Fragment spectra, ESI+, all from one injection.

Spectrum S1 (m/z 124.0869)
(42.034, 68)(C2H4N+ (C4H6N2 lost)) (43.018, 3) (66.034, 7)(C4H4N+ (C2H6N2 lost)) (80.050, 2) (83.060, 41)(C4H7N2+ (C2H3N lost)) (107.036, 2) (107.061, 10)(C6H7N2+ (NH3 lost)) (124.087, 100)(C6H10N3+ (precursor))
Interpretation: The ion is C6H10N3+. Retention time: 7155 s.

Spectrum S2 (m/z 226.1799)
(41.037, 12) (55.053, 15)(C4H7+) (67.054, 44)(C5H7+) (79.052, 8) (81.070, 73)(C6H9+) (95.084, 100)(C7H11+) (105.070, 33)(C8H9+) (105.098, 3)
(107.082, 17) (114.091, 23)(C6H12NO+) (121.097, 27) (125.095, 37)(C8H13O+) (131.085, 53)(C10H11+ (C3H13NO2 lost)) (131.846, 5) (145.066, 30) (145.098, 32)
(147.118, 25)(C11H15+ (C2H9NO2 lost)) (149.097, 17) (149.129, 10) (163.146, 21) (168.101, 3) (180.100, 7) (181.166, 11) (209.150, 27)
(211.085, 8)
Interpretation: The ion is C13H24NO2+. Retention time: 7156 s.

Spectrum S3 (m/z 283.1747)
(45.034, 100)(C2H5O+) (45.059, 3) (89.060, 48)(C4H9O2+) (125.070, 4) (133.083, 15) (138.127, 5) (177.085, 6) (177.110, 3)
Interpretation: Hexaethylene glycol, OCCOCCOCCOCCOCCOCCO or a close isomer (C12H26O7, [M+H]+). Class: Organooxygen compounds. Retention time: 7161 s.
Chance of each structure for C12H26O7 [M+H]+: Hexaethylene glycol, OCCOCCOCCOCCOCCOCCO, p=48%; something else, p=52%

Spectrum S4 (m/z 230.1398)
(42.034, 7)(C2H4N+) (43.052, 2) (57.069, 4) (59.061, 2)(C2H7N2+) (82.065, 6)(C5H8N+) (124.087, 53)(C6H10N3+) (131.057, 2) (147.091, 2)
(148.086, 23)(C8H10N3+ (C4H6N2 lost)) (149.081, 14)(C7H9N4+ (C5H7N lost)) (189.110, 4) (230.139, 100)(C12H16N5+ (precursor))
Interpretation: The ion is C12H16N5+. Class: Diazines. Retention time: 7151 s.

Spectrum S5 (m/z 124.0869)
(42.034, 100)(C2H4N+ (C4H6N2 lost)) (55.054, 2) (68.055, 5) (69.043, 4) (83.060, 58)(C4H7N2+ (C2H3N lost)) (107.060, 26)(C6H7N2+ (NH3 lost)) (124.086, 87)(C6H10N3+ (precursor))
Interpretation: The ion is C6H10N3+. May be an in-source fragment. Retention time: 7153 s.

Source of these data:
Sample origin: Homo sapiens
Acquired on: 6545 Q-TOF LC/MS
This injection: dose: 5 uL injection
Title: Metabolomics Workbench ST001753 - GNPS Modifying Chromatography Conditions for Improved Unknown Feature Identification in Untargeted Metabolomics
Keywords: GNPS
